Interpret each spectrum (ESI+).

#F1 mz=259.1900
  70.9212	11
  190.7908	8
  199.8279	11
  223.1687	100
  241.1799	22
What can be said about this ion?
C14H27O4+; most likely C14H26O4 as [M+H]+. No structure assigned. (p = 0.72). Elutes at 431 s.
Ranked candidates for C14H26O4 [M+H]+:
CCC(O)(CC)C1(C)CCC(C(=O)O)C(C)(C)O1, p=37%
Ochracine B, CC(O)C1(O)CCC(C)(C)C(=CCC(O)CO)C1, p=8%
7-(5-methyl-2,7,8-trioxabicyclo[3.2.1]octan-1-yl)octan-1-ol, CC(CCCCCCO)C12OCCC(C)(CO1)O2, p=3%
none of these, p=52%
Fragment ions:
223.1687: C14H23O2+
241.1799: C14H25O3+

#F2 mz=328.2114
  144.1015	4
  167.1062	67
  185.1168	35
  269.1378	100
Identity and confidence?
Composition C17H30NO5+; not identified further. Class: Fatty Acyls. (p = 0.99). Elutes at 402 s.
Fragment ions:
167.1062: C10H15O2+
185.1168: C10H17O3+
269.1378: C14H21O5+

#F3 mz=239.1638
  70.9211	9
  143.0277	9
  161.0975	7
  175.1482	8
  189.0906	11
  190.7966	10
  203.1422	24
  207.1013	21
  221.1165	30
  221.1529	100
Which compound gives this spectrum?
Composition C14H23O3+; not identified further. (p = 0.98). Elutes at 463 s.
Fragment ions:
175.1482: C13H19+
203.1422: C14H19O+
221.1529: C14H21O2+

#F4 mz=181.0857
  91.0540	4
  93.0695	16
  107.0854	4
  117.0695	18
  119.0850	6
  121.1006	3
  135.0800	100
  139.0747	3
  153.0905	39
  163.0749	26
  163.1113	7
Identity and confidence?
C10H13O3+; most likely C10H12O3 as [M+H]+. No structure assigned. (p = 0.89). Elutes at 373 s.
Fragment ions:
93.0695: C7H9+
117.0695: C9H9+
119.0850: C9H11+
135.0800: C9H11O+
153.0905: C9H13O2+
163.0749: C10H11O2+

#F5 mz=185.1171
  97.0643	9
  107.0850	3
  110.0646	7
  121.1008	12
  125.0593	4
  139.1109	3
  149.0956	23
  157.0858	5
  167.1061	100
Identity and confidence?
Composition C10H17O3+; not identified further. (p = 1.00). Elutes at 325 s.
Fragment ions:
97.0643: C6H9O+
121.1008: C9H13+
149.0956: C10H13O+
157.0858: C8H13O3+
167.1061: C10H15O2+

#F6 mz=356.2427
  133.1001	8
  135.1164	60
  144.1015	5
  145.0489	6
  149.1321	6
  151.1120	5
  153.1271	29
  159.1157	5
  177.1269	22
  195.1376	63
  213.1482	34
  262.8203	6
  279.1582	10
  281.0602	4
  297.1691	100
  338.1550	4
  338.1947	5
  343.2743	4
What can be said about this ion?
Composition C19H34NO5+; not identified further. (p = 1.00). Elutes at 411 s.
Fragment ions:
133.1001: C10H13+
135.1164: C10H15+
144.1015: C7H14NO2+
145.0489: C6H9O4+
149.1321: C11H17+
151.1120: C10H15O+
153.1271: C10H17O+
159.1157: C12H15+
177.1269: C12H17O+
195.1376: C12H19O2+
213.1482: C12H21O3+
279.1582: C16H23O4+
297.1691: C16H25O5+

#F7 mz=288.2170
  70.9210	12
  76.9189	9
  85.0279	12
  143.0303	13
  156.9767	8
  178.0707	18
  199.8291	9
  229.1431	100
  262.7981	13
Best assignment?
Composition C15H30NO4+; not identified further. (p = 0.98). Elutes at 423 s.
Fragment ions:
85.0279: C4H5O2+
229.1431: C12H21O4+

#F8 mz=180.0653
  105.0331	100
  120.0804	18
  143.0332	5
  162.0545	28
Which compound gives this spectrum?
C9H10NO3+; most likely C9H9NO3 as [M+H]+. No structure assigned. (p = 0.98). Elutes at 323 s.
Ranked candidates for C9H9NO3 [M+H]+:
Hippuric acid, O=C(O)CNC(=O)c1ccccc1, p=41%
O=C(O)CNC=C1C=CC=CC1=O, p=3%
none of these, p=56%
Fragment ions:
105.0331: C7H5O+
162.0545: C9H8NO2+

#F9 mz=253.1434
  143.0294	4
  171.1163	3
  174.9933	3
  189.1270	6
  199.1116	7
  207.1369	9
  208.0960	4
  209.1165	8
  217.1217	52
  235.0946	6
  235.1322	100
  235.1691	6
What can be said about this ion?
C14H21O4+; most likely C14H20O4 as [M+H]+. No structure assigned. (p = 0.94). Elutes at 344 s.
Ranked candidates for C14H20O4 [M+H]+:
Duplicate chrysazin, O=C1C2CCCC(O)C2C(=O)C2C(O)CCCC12, p=19%
3alpha-Hydroxyoreadone, CC1(C)C(O)CC(=O)C2C3C(=CCC21)COC3O, p=6%
Penicillone B, CC1C2CCC(O)C3C(=O)C1(C)C(=O)C(C)(O)C23, p=4%
none of these, p=71%
Fragment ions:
189.1270: C13H17O+
199.1116: C14H15O+
207.1369: C13H19O2+
209.1165: C12H17O3+
217.1217: C14H17O2+
235.1322: C14H19O3+

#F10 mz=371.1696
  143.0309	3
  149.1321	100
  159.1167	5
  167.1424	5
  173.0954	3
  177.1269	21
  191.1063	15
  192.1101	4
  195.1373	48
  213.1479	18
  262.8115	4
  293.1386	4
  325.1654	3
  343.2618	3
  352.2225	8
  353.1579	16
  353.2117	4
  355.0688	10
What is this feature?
Composition C18H27O8+; not identified further. (p = 1.00). Elutes at 387 s.
Fragment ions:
149.1321: C11H17+
159.1167: C12H15+
167.1424: C11H19O+
177.1269: C12H17O+
191.1063: C12H15O2+
195.1373: C12H19O2+
213.1479: C12H21O3+
293.1386: C16H21O5+
353.1579: C18H25O7+

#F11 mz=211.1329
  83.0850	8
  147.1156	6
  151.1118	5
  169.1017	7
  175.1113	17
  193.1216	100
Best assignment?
C12H19O3+; most likely C12H18O3 as [M+H]+. No structure assigned. (p = 0.96). Elutes at 428 s.
Ranked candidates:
Jasmonic acid, CCC=CCC1C(=O)CCC1CC(=O)O as [M+H]+, p=35%
CC(C)(O)C=CC1=CC(O)C(C)(O)CC1O as [M+H-H2O]+, p=5%
none of these, p=60%
Fragment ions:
83.0850: C6H11+
147.1156: C11H15+
151.1118: C10H15O+
175.1113: C12H15O+
193.1216: C12H17O2+

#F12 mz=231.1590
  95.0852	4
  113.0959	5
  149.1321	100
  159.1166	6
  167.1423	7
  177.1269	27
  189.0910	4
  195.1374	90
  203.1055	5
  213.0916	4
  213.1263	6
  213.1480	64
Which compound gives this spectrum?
Composition C12H23O4+; not identified further. (p = 1.00). Elutes at 389 s.
Fragment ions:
95.0852: C7H11+
113.0959: C7H13O+
149.1321: C11H17+
159.1166: C12H15+
167.1423: C11H19O+
177.1269: C12H17O+
195.1374: C12H19O2+
213.1480: C12H21O3+

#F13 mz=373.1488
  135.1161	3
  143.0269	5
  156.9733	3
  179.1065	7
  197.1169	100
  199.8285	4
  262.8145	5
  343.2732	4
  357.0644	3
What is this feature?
Composition C17H25O9+; not identified further. (p = 0.96). Elutes at 314 s.
Ranked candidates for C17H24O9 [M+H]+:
Glycosylatelactone A, CCc1c(OC2OC(C(=O)O)C(O)C(O)C2O)cc(C(C)CC)oc1=O, p=13%
none of these, p=87%
Fragment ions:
179.1065: C11H15O2+
197.1169: C11H17O3+

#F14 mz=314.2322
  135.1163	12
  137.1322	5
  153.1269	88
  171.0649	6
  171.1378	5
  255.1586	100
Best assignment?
Composition C17H32NO4+; not identified further. Class: Fatty Acyls. (p = 1.00). Elutes at 462 s.
Fragment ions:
135.1163: C10H15+
137.1322: C10H17+
153.1269: C10H17O+
171.0649: C8H11O4+
171.1378: C10H19O2+
255.1586: C14H23O4+

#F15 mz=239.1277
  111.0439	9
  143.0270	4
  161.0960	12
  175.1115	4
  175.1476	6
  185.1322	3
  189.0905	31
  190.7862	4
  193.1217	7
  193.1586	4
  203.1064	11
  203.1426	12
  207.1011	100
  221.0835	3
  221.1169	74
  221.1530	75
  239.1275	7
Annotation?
Composition C13H19O4+; not identified further. (p = 0.96). Elutes at 356 s.
Ranked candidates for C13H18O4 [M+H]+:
11-O-methyldiplosporin, CCC1CCc2occ(COC)c(=O)c2C1O, p=11%
COC(=O)C1=CC(C)(C)CC(CC(C)=O)C1=O, p=6%
none of these, p=83%
Fragment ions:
111.0439: C6H7O2+
161.0960: C11H13O+
189.0905: C12H13O2+
193.1217: C12H17O2+
203.1064: C13H15O2+
207.1011: C12H15O3+
221.1169: C13H17O3+
239.1275: precursor

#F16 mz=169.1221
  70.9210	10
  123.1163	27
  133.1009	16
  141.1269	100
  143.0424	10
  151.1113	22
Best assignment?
Composition C10H17O2+; not identified further. (p = 1.00). Elutes at 479 s.
Fragment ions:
123.1163: C9H15+
133.1009: C10H13+
141.1269: C9H17O+
151.1113: C10H15O+

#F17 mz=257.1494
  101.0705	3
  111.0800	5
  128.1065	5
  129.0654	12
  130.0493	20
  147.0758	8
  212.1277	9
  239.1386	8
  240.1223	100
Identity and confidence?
C12H21N2O4+; most likely C12H20N2O4 as [M+H]+. No structure assigned. (p = 0.94). Elutes at 345 s.
Fragment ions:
111.0800: C7H11O+
128.1065: C7H14NO+
129.0654: C5H9N2O2+
130.0493: C5H8NO3+
147.0758: C5H11N2O3+
212.1277: C11H18NO3+
239.1386: C12H19N2O3+
240.1223: C12H18NO4+

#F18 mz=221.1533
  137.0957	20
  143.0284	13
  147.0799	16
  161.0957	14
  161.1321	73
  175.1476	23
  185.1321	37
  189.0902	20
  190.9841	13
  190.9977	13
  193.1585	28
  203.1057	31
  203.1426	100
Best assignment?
Composition C14H21O2+; not identified further. (p = 0.99). Elutes at 427 s.
Fragment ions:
137.0957: C9H13O+
147.0799: C10H11O+
161.0957: C11H13O+
161.1321: C12H17+
175.1476: C13H19+
185.1321: C14H17+
193.1585: C13H21O+
203.1426: C14H19O+

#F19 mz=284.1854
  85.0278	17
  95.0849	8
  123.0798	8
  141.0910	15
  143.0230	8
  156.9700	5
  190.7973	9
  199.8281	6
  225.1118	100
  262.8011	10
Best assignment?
Composition C15H26NO4+; not identified further. (p = 0.98). Elutes at 360 s.
Fragment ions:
85.0278: C4H5O2+
95.0849: C7H11+
123.0798: C8H11O+
141.0910: C8H13O2+
225.1118: C12H17O4+

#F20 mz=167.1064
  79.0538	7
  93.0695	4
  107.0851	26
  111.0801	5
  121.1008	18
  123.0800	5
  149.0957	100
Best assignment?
Composition C10H15O2+; not identified further. (p = 1.00). Elutes at 325 s.
Fragment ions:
79.0538: C6H7+
93.0695: C7H9+
107.0851: C8H11+
111.0801: C7H11O+
121.1008: C9H13+
123.0800: C8H11O+
149.0957: C10H13O+

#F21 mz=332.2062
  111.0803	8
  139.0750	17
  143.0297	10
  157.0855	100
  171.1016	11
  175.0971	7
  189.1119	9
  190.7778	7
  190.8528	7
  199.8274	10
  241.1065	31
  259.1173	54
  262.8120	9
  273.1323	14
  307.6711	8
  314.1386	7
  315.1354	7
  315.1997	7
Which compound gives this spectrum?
Composition C16H30NO6+; not identified further. (p = 0.93). Elutes at 348 s.
Fragment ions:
111.0803: C7H11O+
139.0750: C8H11O2+
157.0855: C8H13O3+
171.1016: C9H15O3+
175.0971: C8H15O4+
189.1119: C9H17O4+
259.1173: C12H19O6+
273.1323: C13H21O6+

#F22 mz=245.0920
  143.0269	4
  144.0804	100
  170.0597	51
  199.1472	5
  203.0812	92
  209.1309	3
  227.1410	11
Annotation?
Best ion formula, uncertain: C13H13N2O3+. (p = 0.51). Elutes at 416 s.
Ranked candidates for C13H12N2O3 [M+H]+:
O=Cn1c2c(c3ccccc31)CC(C(=O)O)NC2, p=15%
2-[2-(1H-indol-3-yl)-4-oxoazetidin-1-yl]acetic acid, O=C(O)CN1C(=O)CC1c1c[nH]c2ccccc12, p=6%
none of these, p=79%
Fragment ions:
144.0804: C10H10N+
170.0597: C11H8NO+
203.0812: C11H11N2O2+

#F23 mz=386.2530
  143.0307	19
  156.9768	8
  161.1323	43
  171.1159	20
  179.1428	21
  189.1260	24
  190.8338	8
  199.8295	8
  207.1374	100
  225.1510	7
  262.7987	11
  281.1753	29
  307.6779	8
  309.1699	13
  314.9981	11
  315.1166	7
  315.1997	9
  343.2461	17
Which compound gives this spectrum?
Composition C20H36NO6+; not identified further. (p = 0.93). Elutes at 438 s.
Fragment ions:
161.1323: C12H17+
171.1159: C13H15+
179.1428: C12H19O+
189.1260: C13H17O+
207.1374: C13H19O2+
309.1699: C17H25O5+
343.2461: C19H35O5+

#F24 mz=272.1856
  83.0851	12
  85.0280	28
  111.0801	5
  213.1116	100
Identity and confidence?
Composition C14H26NO4+; not identified further. Class: Fatty Acyls. (p = 1.00). Elutes at 334 s.
Fragment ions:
83.0851: C6H11+
85.0280: C4H5O2+
111.0801: C7H11O+
213.1116: C11H17O4+

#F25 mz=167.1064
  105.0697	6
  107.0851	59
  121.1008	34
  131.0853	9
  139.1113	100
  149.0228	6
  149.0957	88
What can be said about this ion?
Composition C10H15O2+; not identified further. (p = 1.00). Elutes at 378 s.
Fragment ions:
105.0697: C8H9+
107.0851: C8H11+
121.1008: C9H13+
131.0853: C10H11+
139.1113: C9H15O+
149.0957: C10H13O+

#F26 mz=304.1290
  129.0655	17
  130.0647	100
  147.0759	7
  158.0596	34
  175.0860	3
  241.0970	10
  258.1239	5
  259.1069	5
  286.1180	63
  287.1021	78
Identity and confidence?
C15H18N3O4+; most likely C15H17N3O4 as [M+H]+. No structure assigned. Class: Carboxylic acids and derivatives. (p = 0.99). Elutes at 312 s.
Ranked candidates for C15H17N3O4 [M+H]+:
indol-3-ylacetylglutamine, NC(=O)CCC(NC(=O)Cc1c[nH]c2ccccc12)C(=O)O, p=38%
NC(=O)CCC(NC(=O)Cc1cc2ccccc2[nH]1)C(=O)O, p=4%
none of these, p=58%
Fragment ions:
129.0655: C5H9N2O2+
130.0647: C9H8N+
147.0759: C5H11N2O3+
158.0596: C10H8NO+
241.0970: C14H13N2O2+
258.1239: C14H16N3O2+
259.1069: C14H15N2O3+
286.1180: C15H16N3O3+
287.1021: C15H15N2O4+

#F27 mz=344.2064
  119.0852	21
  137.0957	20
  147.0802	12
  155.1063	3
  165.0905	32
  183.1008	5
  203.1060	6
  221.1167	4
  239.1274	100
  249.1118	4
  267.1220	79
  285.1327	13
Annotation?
Composition C17H30NO6+; not identified further. (p = 0.98). Elutes at 341 s.
Fragment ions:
119.0852: C9H11+
137.0957: C9H13O+
147.0802: C10H11O+
165.0905: C10H13O2+
183.1008: C10H15O3+
239.1274: C13H19O4+
249.1118: C14H17O4+
267.1220: C14H19O5+
285.1327: C14H21O6+

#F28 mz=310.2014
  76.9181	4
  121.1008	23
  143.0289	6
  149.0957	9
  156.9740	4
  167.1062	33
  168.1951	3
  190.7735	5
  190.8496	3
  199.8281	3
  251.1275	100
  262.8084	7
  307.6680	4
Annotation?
Composition C17H28NO4+; not identified further. (p = 0.99). Elutes at 412 s.
Fragment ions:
121.1008: C9H13+
149.0957: C10H13O+
167.1062: C10H15O2+
251.1275: C14H19O4+

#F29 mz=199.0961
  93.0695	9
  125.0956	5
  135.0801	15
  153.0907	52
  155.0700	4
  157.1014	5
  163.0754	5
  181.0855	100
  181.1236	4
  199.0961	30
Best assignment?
C10H15O4+; most likely C10H14O4 as [M+H]+. No structure assigned. (p = 0.89). Elutes at 350 s.
Fragment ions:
93.0695: C7H9+
125.0956: C8H13O+
135.0801: C9H11O+
153.0907: C9H13O2+
155.0700: C8H11O3+
163.0754: C10H11O2+
181.0855: C10H13O3+
199.0961: precursor

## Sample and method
Source: Homo sapiens
Mass spectrometer: LTQ Orbitrap
Run details: treatment: blueberry (Vaccinium corymbosum) supplement; method: positive ionization, DDA, LTQ Orbitrap; material: urine; time: 24 h
Title: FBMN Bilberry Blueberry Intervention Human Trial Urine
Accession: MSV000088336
